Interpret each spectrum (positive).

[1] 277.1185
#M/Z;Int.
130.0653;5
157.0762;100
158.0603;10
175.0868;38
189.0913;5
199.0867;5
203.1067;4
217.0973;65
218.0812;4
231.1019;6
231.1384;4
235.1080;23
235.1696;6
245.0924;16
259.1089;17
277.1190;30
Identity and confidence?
The ion is C14H17N2O4+. Observed at 11.7 min.
Peak assignments: 130.0653 = C9H8N+ (loss of C5H9NO4); 157.0762 = C10H9N2+ (loss of C4H8O4); 158.0603 = C10H8NO+ (loss of C4H9NO3); 175.0868 = C10H11N2O+ (loss of C4H6O3); 189.0913 = C12H13O2+ (loss of C2H4N2O2); 199.0867 = C12H11N2O+ (loss of C2H6O3); 203.1067 = C13H15O2+ (loss of CH2N2O2); 217.0973 = C12H13N2O2+ (loss of C2H4O2); 218.0812 = C12H12NO3+ (loss of C2H5NO); 235.1080 = C12H15N2O3+ (loss of C2H2O); 245.0924 = C13H13N2O3+ (loss of CH4O); 259.1089 = C14H15N2O3+ (loss of H2O); 277.1190 = precursor

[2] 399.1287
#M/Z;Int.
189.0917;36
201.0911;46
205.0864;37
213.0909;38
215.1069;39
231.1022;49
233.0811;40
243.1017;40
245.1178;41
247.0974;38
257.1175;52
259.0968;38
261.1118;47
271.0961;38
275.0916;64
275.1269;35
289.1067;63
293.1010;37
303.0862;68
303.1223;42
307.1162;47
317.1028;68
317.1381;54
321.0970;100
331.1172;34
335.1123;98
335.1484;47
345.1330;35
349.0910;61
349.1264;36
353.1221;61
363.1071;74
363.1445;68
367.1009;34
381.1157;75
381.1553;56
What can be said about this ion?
Ion C18H23O10+, likely [M+H]+ of C18H22O10; structure open. Observed at 11.7 min.
Peak assignments: 189.0917 = C12H13O2+; 201.0911 = C13H13O2+ (loss of C5H10O8); 205.0864 = C12H13O3+ (loss of C6H10O7); 213.0909 = C14H13O2+ (loss of C4H10O8); 215.1069 = C14H15O2+ (loss of C4H8O8); 231.1022 = C14H15O3+ (loss of C4H8O7); 233.0811 = C13H13O4+ (loss of C5H10O6); 243.1017 = C15H15O3+ (loss of C3H8O7); 245.1178 = C15H17O3+ (loss of C3H6O7); 247.0974 = C14H15O4+ (loss of C4H8O6); 257.1175 = C16H17O3+ (loss of C2H6O7); 259.0968 = C15H15O4+ (loss of C3H8O6); 261.1118 = C15H17O4+ (loss of C3H6O6); 271.0961 = C16H15O4+ (loss of C2H8O6); 275.0916 = C15H15O5+ (loss of C3H8O5); 289.1067 = C16H17O5+ (loss of C2H6O5); 303.0862 = C16H15O6+ (loss of C2H8O4); 303.1223 = C17H19O5+ (loss of CH4O5); 317.1028 = C17H17O6+ (loss of CH6O4); 321.0970 = C16H17O7+ (loss of C2H6O3); 335.1123 = C17H19O7+ (loss of CH2O2 + H2O); 363.1071 = C18H19O8+ (loss of 2 H2O)

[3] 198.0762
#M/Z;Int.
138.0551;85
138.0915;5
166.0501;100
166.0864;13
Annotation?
Ion C9H12NO4+, likely [M+H]+ of C9H11NO4; structure open. Observed at 11.7 min.
Peak assignments: 138.0551 = C7H8NO2+ (loss of C2H4O2); 166.0501 = C8H8NO3+ (loss of CH4O)

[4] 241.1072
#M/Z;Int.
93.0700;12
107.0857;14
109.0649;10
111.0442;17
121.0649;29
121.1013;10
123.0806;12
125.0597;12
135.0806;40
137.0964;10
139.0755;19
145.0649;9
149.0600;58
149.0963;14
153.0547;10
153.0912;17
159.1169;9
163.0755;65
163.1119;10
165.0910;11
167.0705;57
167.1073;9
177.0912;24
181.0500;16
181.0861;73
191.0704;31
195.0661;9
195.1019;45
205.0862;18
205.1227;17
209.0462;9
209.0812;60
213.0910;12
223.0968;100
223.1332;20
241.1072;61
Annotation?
Ion C12H17O5+, likely [M+H]+ of C12H16O5; structure open. Observed at 11.7 min.
Peak assignments: 93.0700 = C7H9+ (loss of C5H8O5); 107.0857 = C8H11+ (loss of C4H6O5); 109.0649 = C7H9O+ (loss of C5H8O4); 111.0442 = C6H7O2+ (loss of C6H10O3); 121.0649 = C8H9O+ (loss of C4H8O4); 121.1013 = C9H13+ (loss of C3H4O5); 123.0806 = C8H11O+ (loss of C4H6O4); 125.0597 = C7H9O2+ (loss of C5H8O3); 135.0806 = C9H11O+ (loss of C3H6O4); 137.0964 = C9H13O+ (loss of C3H4O4); 139.0755 = C8H11O2+ (loss of C4H6O3); 145.0649 = C10H9O+ (loss of C2H8O4); 149.0600 = C9H9O2+ (loss of C3H8O3); 149.0963 = C10H13O+ (loss of C2H4O4); 153.0547 = C8H9O3+ (loss of C4H8O2); 153.0912 = C9H13O2+ (loss of C3H4O3); 163.0755 = C10H11O2+ (loss of C2H6O3); 163.1119 = C11H15O+ (loss of CH2O4); 165.0910 = C10H13O2+ (loss of C2H4O3); 167.0705 = C9H11O3+ (loss of C3H6O2); 167.1073 = C10H15O2+ (loss of C2H2O3); 177.0912 = C11H13O2+ (loss of CH2O2 + H2O); 181.0500 = C9H9O4+ (loss of C3H8O); 181.0861 = C10H13O3+ (loss of C2H4O2); 191.0704 = C11H11O3+ (loss of CH6O2); 195.0661 = C10H11O4+ (loss of C2H6O); 195.1019 = C11H15O3+ (loss of CH2O2); 205.0862 = C12H13O3+ (loss of 2 H2O); 209.0812 = C11H13O4+ (loss of CH4O); 223.0968 = C12H15O4+ (loss of H2O); 241.1072 = precursor

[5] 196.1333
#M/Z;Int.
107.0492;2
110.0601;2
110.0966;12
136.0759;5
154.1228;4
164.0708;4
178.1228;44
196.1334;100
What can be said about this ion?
The ion is C11H18NO2+. Observed at 11.7 min.
Peak assignments: 107.0492 = C7H7O+ (loss of C4H11NO); 110.0601 = C6H8NO+ (loss of C5H10O); 110.0966 = C7H12N+ (loss of C4H6O2); 136.0759 = C8H10NO+ (loss of C3H8O); 154.1228 = C9H16NO+ (loss of C2H2O); 178.1228 = C11H16NO+ (loss of H2O); 196.1334 = precursor

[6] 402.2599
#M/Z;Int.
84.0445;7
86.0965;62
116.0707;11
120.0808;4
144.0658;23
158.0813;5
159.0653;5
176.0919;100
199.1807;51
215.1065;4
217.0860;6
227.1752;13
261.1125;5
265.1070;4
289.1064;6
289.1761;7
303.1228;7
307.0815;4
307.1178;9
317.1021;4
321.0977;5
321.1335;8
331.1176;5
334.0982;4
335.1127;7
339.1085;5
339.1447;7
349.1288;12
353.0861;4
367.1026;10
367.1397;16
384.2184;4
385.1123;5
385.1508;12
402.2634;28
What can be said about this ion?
Ion C19H36N3O6+, likely [M+H]+ of C19H35N3O6; structure open. Observed at 11.8 min.
Peak assignments: 84.0445 = C4H6NO+; 86.0965 = C5H12N+; 116.0707 = C5H10NO2+; 120.0808 = C8H10N+; 144.0658 = C6H10NO3+; 158.0813 = C7H12NO3+; 159.0653 = C7H11O4+; 176.0919 = C7H14NO4+; 199.1807 = C11H23N2O+; 215.1065 = C14H15O2+ (loss of C5H21N3O4); 217.0860 = C13H13O3+ (loss of C6H23N3O3); 227.1752 = C12H23N2O2+ (loss of C7H13NO4); 289.1761 = C13H25N2O5+ (loss of C6H11NO); 402.2634 = precursor

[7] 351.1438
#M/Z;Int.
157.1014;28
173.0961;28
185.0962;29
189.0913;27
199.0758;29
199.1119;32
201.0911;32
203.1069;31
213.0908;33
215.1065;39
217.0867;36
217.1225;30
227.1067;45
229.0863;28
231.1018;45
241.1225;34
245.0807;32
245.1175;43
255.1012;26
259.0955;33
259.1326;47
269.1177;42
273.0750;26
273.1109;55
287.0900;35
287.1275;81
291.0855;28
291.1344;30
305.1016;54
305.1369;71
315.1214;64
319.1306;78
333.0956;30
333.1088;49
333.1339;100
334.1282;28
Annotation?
Ion C18H23O7+, likely [M+H]+ of C18H22O7; structure open. Observed at 11.8 min.
Peak assignments: 157.1014 = C12H13+ (loss of C6H10O7); 173.0961 = C12H13O+ (loss of C6H10O6); 185.0962 = C13H13O+ (loss of C5H10O6); 189.0913 = C12H13O2+ (loss of C6H10O5); 199.0758 = C13H11O2+ (loss of C5H12O5); 199.1119 = C14H15O+ (loss of C4H8O6); 201.0911 = C13H13O2+ (loss of C5H10O5); 203.1069 = C13H15O2+ (loss of C5H8O5); 213.0908 = C14H13O2+ (loss of C4H10O5); 215.1065 = C14H15O2+ (loss of C4H8O5); 217.0867 = C13H13O3+ (loss of C5H10O4); 217.1225 = C14H17O2+ (loss of C4H6O5); 227.1067 = C15H15O2+ (loss of C3H8O5); 229.0863 = C14H13O3+ (loss of C4H10O4); 231.1018 = C14H15O3+ (loss of C4H8O4); 241.1225 = C16H17O2+ (loss of C2H6O5); 245.0807 = C14H13O4+ (loss of C4H10O3); 245.1175 = C15H17O3+ (loss of C3H6O4); 255.1012 = C16H15O3+ (loss of C2H8O4); 259.1326 = C16H19O3+ (loss of C2H4O4); 269.1177 = C17H17O3+ (loss of CH6O4); 273.0750 = C15H13O5+ (loss of C3H10O2); 287.1275 = C17H19O4+ (loss of CH2O2 + H2O); 305.1016 = C16H17O6+ (loss of C2H6O); 333.1339 = C18H21O6+ (loss of H2O)

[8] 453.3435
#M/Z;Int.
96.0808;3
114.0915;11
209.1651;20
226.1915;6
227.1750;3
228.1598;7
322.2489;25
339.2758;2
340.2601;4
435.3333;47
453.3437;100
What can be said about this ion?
The ion is C24H45N4O4+. Observed at 11.8 min.
Peak assignments: 96.0808 = C6H10N+; 114.0915 = C6H12NO+; 209.1651 = C12H21N2O+; 226.1915 = C12H24N3O+; 227.1750 = C12H23N2O2+; 228.1598 = C12H22NO3+; 322.2489 = C18H32N3O2+ (loss of C6H13NO2); 339.2758 = C18H35N4O2+ (loss of C6H10O2); 340.2601 = C18H34N3O3+ (loss of C6H11NO); 435.3333 = C24H43N4O3+ (loss of H2O); 453.3437 = precursor

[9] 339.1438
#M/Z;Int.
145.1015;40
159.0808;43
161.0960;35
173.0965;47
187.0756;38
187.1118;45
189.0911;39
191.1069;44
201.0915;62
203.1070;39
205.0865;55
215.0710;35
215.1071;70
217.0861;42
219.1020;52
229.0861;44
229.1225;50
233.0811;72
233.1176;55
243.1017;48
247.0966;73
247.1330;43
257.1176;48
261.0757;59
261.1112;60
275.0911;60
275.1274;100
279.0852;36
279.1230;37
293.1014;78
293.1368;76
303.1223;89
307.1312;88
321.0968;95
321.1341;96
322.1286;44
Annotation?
Ion C17H23O7+, likely [M+H]+ of C17H22O7; structure open. Observed at 11.8 min.
Peak assignments: 145.1015 = C11H13+ (loss of C6H10O7); 159.0808 = C11H11O+ (loss of C6H12O6); 161.0960 = C11H13O+ (loss of C6H10O6); 173.0965 = C12H13O+ (loss of C5H10O6); 187.0756 = C12H11O2+ (loss of C5H12O5); 187.1118 = C13H15O+ (loss of C4H8O6); 189.0911 = C12H13O2+ (loss of C5H10O5); 191.1069 = C12H15O2+ (loss of C5H8O5); 201.0915 = C13H13O2+ (loss of C4H10O5); 203.1070 = C13H15O2+ (loss of C4H8O5); 205.0865 = C12H13O3+ (loss of C5H10O4); 215.1071 = C14H15O2+ (loss of C3H8O5); 217.0861 = C13H13O3+ (loss of C4H10O4); 219.1020 = C13H15O3+ (loss of C4H8O4); 229.0861 = C14H13O3+ (loss of C3H10O4); 229.1225 = C15H17O2+ (loss of C2H6O5); 233.0811 = C13H13O4+ (loss of C4H10O3); 233.1176 = C14H17O3+ (loss of C3H6O4); 243.1017 = C15H15O3+ (loss of C2H8O4); 247.0966 = C14H15O4+ (loss of C3H8O3); 247.1330 = C15H19O3+ (loss of C2H4O4); 257.1176 = C16H17O3+ (loss of CH6O4); 261.0757 = C14H13O5+ (loss of C3H10O2); 275.0911 = C15H15O5+ (loss of C2H8O2); 275.1274 = C16H19O4+ (loss of CH2O2 + H2O); 279.1230 = C15H19O5+ (loss of C2H4O2); 293.1014 = C15H17O6+ (loss of C2H6O); 303.1223 = C17H19O5+ (loss of 2 H2O); 321.1341 = C17H21O6+ (loss of H2O)

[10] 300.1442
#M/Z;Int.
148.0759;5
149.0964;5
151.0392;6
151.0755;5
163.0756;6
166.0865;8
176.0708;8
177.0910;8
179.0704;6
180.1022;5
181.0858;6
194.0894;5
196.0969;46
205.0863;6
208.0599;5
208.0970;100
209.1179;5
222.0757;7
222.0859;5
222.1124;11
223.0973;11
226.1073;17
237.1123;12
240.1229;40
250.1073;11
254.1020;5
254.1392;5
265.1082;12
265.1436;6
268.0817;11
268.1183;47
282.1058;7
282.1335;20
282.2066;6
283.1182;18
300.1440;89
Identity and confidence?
The ion is C14H22NO6+. Observed at 11.8 min.
Peak assignments: 148.0759 = C9H10NO+ (loss of C5H12O5); 149.0964 = C10H13O+ (loss of C4H9NO5); 151.0392 = C8H7O3+ (loss of C6H15NO3); 151.0755 = C9H11O2+ (loss of C5H11NO4); 163.0756 = C10H11O2+ (loss of C4H11NO4); 166.0865 = C9H12NO2+ (loss of C5H10O4); 177.0910 = C11H13O2+ (loss of C3H9NO4); 179.0704 = C10H11O3+ (loss of C4H11NO3); 180.1022 = C10H14NO2+ (loss of C4H8O4); 181.0858 = C10H13O3+ (loss of C4H9NO3); 196.0969 = C10H14NO3+ (loss of C4H8O3); 205.0863 = C12H13O3+ (loss of C2H9NO3); 208.0970 = C11H14NO3+ (loss of C3H8O3); 209.1179 = C12H17O3+ (loss of C2H5NO3); 222.0757 = C11H12NO4+ (loss of C3H10O2); 222.1124 = C12H16NO3+ (loss of C2H6O3); 223.0973 = C12H15O4+ (loss of C2H7NO2); 226.1073 = C11H16NO4+ (loss of C3H6O2); 237.1123 = C13H17O4+ (loss of CH5NO2); 240.1229 = C12H18NO4+ (loss of C2H4O2); 250.1073 = C13H16NO4+ (loss of CH6O2); 254.1020 = C12H16NO5+ (loss of C2H6O); 254.1392 = C13H20NO4+ (loss of CH2O2); 265.1082 = C14H17O5+ (loss of H2O + NH3); 268.1183 = C13H18NO5+ (loss of CH4O); 282.1335 = C14H20NO5+ (loss of H2O); 283.1182 = C14H19O6+ (loss of NH3); 300.1440 = precursor

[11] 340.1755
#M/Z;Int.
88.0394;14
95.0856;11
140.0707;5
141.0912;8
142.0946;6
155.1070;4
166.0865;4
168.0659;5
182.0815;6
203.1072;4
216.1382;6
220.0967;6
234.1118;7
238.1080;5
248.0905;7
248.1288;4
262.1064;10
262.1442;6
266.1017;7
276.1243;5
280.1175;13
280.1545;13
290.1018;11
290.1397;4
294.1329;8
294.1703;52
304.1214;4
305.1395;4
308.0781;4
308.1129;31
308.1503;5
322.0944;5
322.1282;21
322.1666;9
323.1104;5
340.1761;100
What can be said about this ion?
The ion is C17H26NO6+. Observed at 11.8 min.
Peak assignments: 88.0394 = C3H6NO2+; 95.0856 = C7H11+; 140.0707 = C7H10NO2+; 141.0912 = C8H13O2+ (loss of C9H13NO4); 155.1070 = C9H15O2+ (loss of C8H11NO4); 166.0865 = C9H12NO2+ (loss of C8H14O4); 168.0659 = C8H10NO3+ (loss of C9H16O3); 182.0815 = C9H12NO3+ (loss of C8H14O3); 203.1072 = C13H15O2+ (loss of C4H11NO4); 216.1382 = C14H18NO+ (loss of C3H8O5); 220.0967 = C12H14NO3+ (loss of C5H12O3); 234.1118 = C13H16NO3+ (loss of C4H10O3); 238.1080 = C12H16NO4+ (loss of C5H10O2); 248.1288 = C14H18NO3+ (loss of C3H8O3); 262.1442 = C15H20NO3+ (loss of C2H6O3); 266.1017 = C13H16NO5+ (loss of C4H10O); 276.1243 = C15H18NO4+ (loss of C2H8O2); 280.1175 = C14H18NO5+ (loss of C3H8O); 280.1545 = C15H22NO4+ (loss of C2H4O2); 290.1397 = C16H20NO4+ (loss of CH6O2); 294.1703 = C16H24NO4+ (loss of CH2O2); 305.1395 = C17H21O5+ (loss of H2O + NH3); 308.1503 = C16H22NO5+ (loss of CH4O); 340.1761 = precursor

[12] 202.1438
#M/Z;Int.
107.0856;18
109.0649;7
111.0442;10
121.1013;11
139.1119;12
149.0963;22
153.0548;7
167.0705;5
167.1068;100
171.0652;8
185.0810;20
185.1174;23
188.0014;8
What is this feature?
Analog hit: gamma-Decalactone | CCCCCCC1CCC(=O)O1 | [M+NH4]+ | delta +13.9793 | +O -H2. Ion C10H20NO3+, neutral C10H16O3. The scaffold is a hypothesis. Observed at 11.9 min.
Peak assignments: 107.0856 = C8H11+ (loss of C2H9NO3); 109.0649 = C7H9O+ (loss of C3H11NO2); 111.0442 = C6H7O2+ (loss of C4H13NO); 149.0963 = C10H13O+ (loss of 2 H2O + NH3); 167.1068 = C10H15O2+ (loss of H2O + NH3); 185.1174 = C10H17O3+ (loss of NH3)

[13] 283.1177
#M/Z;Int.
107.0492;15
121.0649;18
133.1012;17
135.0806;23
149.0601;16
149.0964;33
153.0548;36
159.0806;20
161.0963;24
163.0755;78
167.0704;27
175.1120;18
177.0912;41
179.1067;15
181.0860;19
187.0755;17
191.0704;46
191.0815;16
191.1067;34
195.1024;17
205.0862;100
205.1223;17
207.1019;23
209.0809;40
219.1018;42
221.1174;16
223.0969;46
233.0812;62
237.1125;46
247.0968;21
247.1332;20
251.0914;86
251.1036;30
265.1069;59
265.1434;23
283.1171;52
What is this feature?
The ion is C14H19O6+. Observed at 11.9 min.
Peak assignments: 107.0492 = C7H7O+ (loss of C7H12O5); 121.0649 = C8H9O+ (loss of C6H10O5); 133.1012 = C10H13+ (loss of C4H6O6); 135.0806 = C9H11O+ (loss of C5H8O5); 149.0601 = C9H9O2+ (loss of C5H10O4); 149.0964 = C10H13O+ (loss of C4H6O5); 153.0548 = C8H9O3+ (loss of C6H10O3); 159.0806 = C11H11O+ (loss of C3H8O5); 161.0963 = C11H13O+ (loss of C3H6O5); 163.0755 = C10H11O2+ (loss of C4H8O4); 167.0704 = C9H11O3+ (loss of C5H8O3); 175.1120 = C12H15O+ (loss of C2H4O5); 177.0912 = C11H13O2+ (loss of C3H6O4); 179.1067 = C11H15O2+ (loss of C3H4O4); 181.0860 = C10H13O3+ (loss of C4H6O3); 187.0755 = C12H11O2+ (loss of C2H8O4); 191.0704 = C11H11O3+ (loss of C3H8O3); 191.1067 = C12H15O2+ (loss of C2H4O4); 195.1024 = C11H15O3+ (loss of C3H4O3); 205.0862 = C12H13O3+ (loss of C2H6O3); 205.1223 = C13H17O2+ (loss of CH2O4); 207.1019 = C12H15O3+ (loss of C2H4O3); 209.0809 = C11H13O4+ (loss of C3H6O2); 219.1018 = C13H15O3+ (loss of CH2O2 + H2O); 221.1174 = C13H17O3+ (loss of CH2O3); 223.0969 = C12H15O4+ (loss of C2H4O2); 233.0812 = C13H13O4+ (loss of CH6O2); 237.1125 = C13H17O4+ (loss of CH2O2); 247.0968 = C14H15O4+ (loss of 2 H2O); 251.0914 = C13H15O5+ (loss of CH4O); 265.1069 = C14H17O5+ (loss of H2O); 283.1171 = precursor

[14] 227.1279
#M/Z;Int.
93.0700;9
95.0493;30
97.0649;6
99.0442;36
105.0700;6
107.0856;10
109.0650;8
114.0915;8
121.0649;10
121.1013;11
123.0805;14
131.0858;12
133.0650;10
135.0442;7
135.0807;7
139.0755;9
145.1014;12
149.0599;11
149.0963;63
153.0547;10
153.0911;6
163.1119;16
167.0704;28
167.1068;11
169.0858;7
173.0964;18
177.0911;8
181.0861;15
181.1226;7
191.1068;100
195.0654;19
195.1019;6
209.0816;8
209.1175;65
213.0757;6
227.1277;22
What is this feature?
Ion C12H19O4+, likely [M+H]+ of C12H18O4; structure open. Observed at 11.9 min.
Peak assignments: 93.0700 = C7H9+ (loss of C5H10O4); 95.0493 = C6H7O+ (loss of C6H12O3); 97.0649 = C6H9O+ (loss of C6H10O3); 99.0442 = C5H7O2+ (loss of C7H12O2); 105.0700 = C8H9+ (loss of C4H10O4); 107.0856 = C8H11+ (loss of C4H8O4); 109.0650 = C7H9O+ (loss of C5H10O3); 121.0649 = C8H9O+ (loss of C4H10O3); 121.1013 = C9H13+ (loss of C3H6O4); 123.0805 = C8H11O+ (loss of C4H8O3); 131.0858 = C10H11+ (loss of C2H8O4); 133.0650 = C9H9O+ (loss of C3H10O3); 135.0807 = C9H11O+ (loss of C3H8O3); 139.0755 = C8H11O2+ (loss of C4H8O2); 145.1014 = C11H13+ (loss of CH6O4); 149.0599 = C9H9O2+ (loss of C3H10O2); 149.0963 = C10H13O+ (loss of C2H6O3); 153.0547 = C8H9O3+ (loss of C4H10O); 153.0911 = C9H13O2+ (loss of C3H6O2); 163.1119 = C11H15O+ (loss of CH2O2 + H2O); 167.0704 = C9H11O3+ (loss of C3H8O); 167.1068 = C10H15O2+ (loss of C2H4O2); 169.0858 = C9H13O3+ (loss of C3H6O); 173.0964 = C12H13O+ (loss of 3 H2O); 177.0911 = C11H13O2+ (loss of CH6O2); 181.0861 = C10H13O3+ (loss of C2H6O); 181.1226 = C11H17O2+ (loss of CH2O2); 191.1068 = C12H15O2+ (loss of 2 H2O); 195.1019 = C11H15O3+ (loss of CH4O); 209.1175 = C12H17O3+ (loss of H2O); 227.1277 = precursor

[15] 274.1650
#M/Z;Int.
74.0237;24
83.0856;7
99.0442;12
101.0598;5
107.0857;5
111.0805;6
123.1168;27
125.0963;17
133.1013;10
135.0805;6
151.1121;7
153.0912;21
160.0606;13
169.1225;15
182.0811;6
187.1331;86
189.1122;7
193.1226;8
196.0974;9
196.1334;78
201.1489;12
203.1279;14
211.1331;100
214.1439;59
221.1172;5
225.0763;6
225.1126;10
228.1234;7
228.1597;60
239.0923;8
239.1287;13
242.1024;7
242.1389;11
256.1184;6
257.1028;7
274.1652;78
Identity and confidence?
Ion C13H24NO5+, likely [M+H]+ of C13H23NO5; structure open. Observed at 11.9 min.
Peak assignments: 74.0237 = C2H4NO2+; 83.0856 = C6H11+ (loss of C7H13NO5); 99.0442 = C5H7O2+ (loss of C8H17NO3); 101.0598 = C5H9O2+ (loss of C8H15NO3); 107.0857 = C8H11+ (loss of C5H13NO5); 111.0805 = C7H11O+ (loss of C6H13NO4); 123.1168 = C9H15+ (loss of C4H9NO5); 125.0963 = C8H13O+ (loss of C5H11NO4); 133.1013 = C10H13+ (loss of C3H11NO5); 135.0805 = C9H11O+ (loss of C4H13NO4); 151.1121 = C10H15O+ (loss of C3H9NO4); 153.0912 = C9H13O2+ (loss of C4H11NO3); 160.0606 = C6H10NO4+ (loss of C7H14O); 169.1225 = C10H17O2+ (loss of C3H7NO3); 187.1331 = C10H19O3+ (loss of C3H5NO2); 189.1122 = C9H17O4+ (loss of C4H7NO); 193.1226 = C12H17O2+ (loss of CH7NO3); 196.0974 = C10H14NO3+ (loss of C3H10O2); 196.1334 = C11H18NO2+ (loss of C2H6O3); 201.1489 = C11H21O3+ (loss of C2H3NO2); 203.1279 = C10H19O4+ (loss of C3H5NO); 211.1331 = C12H19O3+ (loss of CH5NO2); 214.1439 = C11H20NO3+ (loss of C2H4O2); 221.1172 = C13H17O3+ (loss of 2 H2O + NH3); 225.1126 = C12H17O4+ (loss of CH7NO); 228.1234 = C11H18NO4+ (loss of C2H6O); 228.1597 = C12H22NO3+ (loss of CH2O2); 239.1287 = C13H19O4+ (loss of H2O + NH3); 242.1389 = C12H20NO4+ (loss of CH4O); 274.1652 = precursor

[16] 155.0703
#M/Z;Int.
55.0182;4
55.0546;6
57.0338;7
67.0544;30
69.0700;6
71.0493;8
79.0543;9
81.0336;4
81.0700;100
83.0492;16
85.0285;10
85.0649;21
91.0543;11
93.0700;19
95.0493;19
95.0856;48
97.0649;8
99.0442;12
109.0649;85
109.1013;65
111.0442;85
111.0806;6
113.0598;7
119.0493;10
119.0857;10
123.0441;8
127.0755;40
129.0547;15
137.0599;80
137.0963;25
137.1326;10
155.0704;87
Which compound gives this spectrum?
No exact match. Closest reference: 2-(hydroxymethyl)benzoic acid, O=C(O)c1ccccc1CO ([M+H]+ 153.0546), shifted by +2.0157 (+H2). So [M+H]+ of C8H10O3. Suggests two more hydrogens (a reduced form). The scaffold is a hypothesis. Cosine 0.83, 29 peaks. Observed at 12.0 min.
Peak assignments: 55.0182 = C3H3O+ (loss of C5H8O2); 55.0546 = C4H7+ (loss of C4H4O3); 57.0338 = C3H5O+ (loss of C5H6O2); 67.0544 = C5H7+ (loss of C3H4O3); 69.0700 = C5H9+ (loss of C3H2O3); 71.0493 = C4H7O+ (loss of C4H4O2); 79.0543 = C6H7+ (loss of C2H4O3); 81.0336 = C5H5O+ (loss of C3H6O2); 81.0700 = C6H9+ (loss of C2H2O3); 83.0492 = C5H7O+ (loss of C3H4O2); 85.0285 = C4H5O2+ (loss of C4H6O); 85.0649 = C5H9O+ (loss of C3H2O2); 91.0543 = C7H7+ (loss of CH2O2 + H2O); 93.0700 = C7H9+ (loss of CH2O3); 95.0493 = C6H7O+ (loss of C2H4O2); 97.0649 = C6H9O+ (loss of C2H2O2); 99.0442 = C5H7O2+ (loss of C3H4O); 109.0649 = C7H9O+ (loss of CH2O2); 111.0442 = C6H7O2+ (loss of C2H4O); 111.0806 = C7H11O+ (loss of CO2); 113.0598 = C6H9O2+ (loss of C2H2O); 123.0441 = C7H7O2+ (loss of CH4O); 127.0755 = C7H11O2+ (loss of CO); 137.0599 = C8H9O2+ (loss of H2O); 155.0704 = precursor

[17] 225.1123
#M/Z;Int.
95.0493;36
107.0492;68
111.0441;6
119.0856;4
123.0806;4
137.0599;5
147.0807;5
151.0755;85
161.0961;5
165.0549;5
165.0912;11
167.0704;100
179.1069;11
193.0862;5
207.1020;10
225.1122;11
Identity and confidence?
The ion is C12H17O4+. Observed at 12.0 min.
Peak assignments: 95.0493 = C6H7O+ (loss of C6H10O3); 107.0492 = C7H7O+ (loss of C5H10O3); 111.0441 = C6H7O2+ (loss of C6H10O2); 119.0856 = C9H11+ (loss of C3H6O4); 123.0806 = C8H11O+ (loss of C4H6O3); 137.0599 = C8H9O2+ (loss of C4H8O2); 147.0807 = C10H11O+ (loss of C2H6O3); 151.0755 = C9H11O2+ (loss of C3H6O2); 161.0961 = C11H13O+ (loss of CH2O2 + H2O); 165.0549 = C9H9O3+ (loss of C3H8O); 165.0912 = C10H13O2+ (loss of C2H4O2); 167.0704 = C9H11O3+ (loss of C3H6O); 179.1069 = C11H15O2+ (loss of CH2O2); 193.0862 = C11H13O3+ (loss of CH4O); 207.1020 = C12H15O3+ (loss of H2O); 225.1122 = precursor

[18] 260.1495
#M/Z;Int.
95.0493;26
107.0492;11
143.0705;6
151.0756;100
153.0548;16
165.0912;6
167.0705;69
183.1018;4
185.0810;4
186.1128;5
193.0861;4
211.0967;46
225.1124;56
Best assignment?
Ion C12H22NO5+, likely [M+NH4]+ of C12H18O5; structure open. Observed at 12.0 min.
Peak assignments: 95.0493 = C6H7O+ (loss of C6H15NO4); 107.0492 = C7H7O+ (loss of C5H15NO4); 143.0705 = C7H11O3+ (loss of C5H11NO2); 151.0756 = C9H11O2+ (loss of C3H11NO3); 165.0912 = C10H13O2+ (loss of C2H9NO3); 167.0705 = C9H11O3+ (loss of C3H11NO2); 183.1018 = C10H15O3+ (loss of C2H7NO2); 185.0810 = C9H13O4+ (loss of C3H9NO); 186.1128 = C9H16NO3+ (loss of C3H6O2); 193.0861 = C11H13O3+ (loss of CH9NO2); 211.0967 = C11H15O4+ (loss of CH7NO); 225.1124 = C12H17O4+ (loss of H2O + NH3)

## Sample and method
Listed for the study as a whole: Synechococcus, environmental samples
Mass spectrometer: Q Exactive HF
Preparation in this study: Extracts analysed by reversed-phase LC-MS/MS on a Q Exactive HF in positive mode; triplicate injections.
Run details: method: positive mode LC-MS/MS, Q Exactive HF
Dataset: DOM Interlab-LCMS 2021 - Lab24
MassIVE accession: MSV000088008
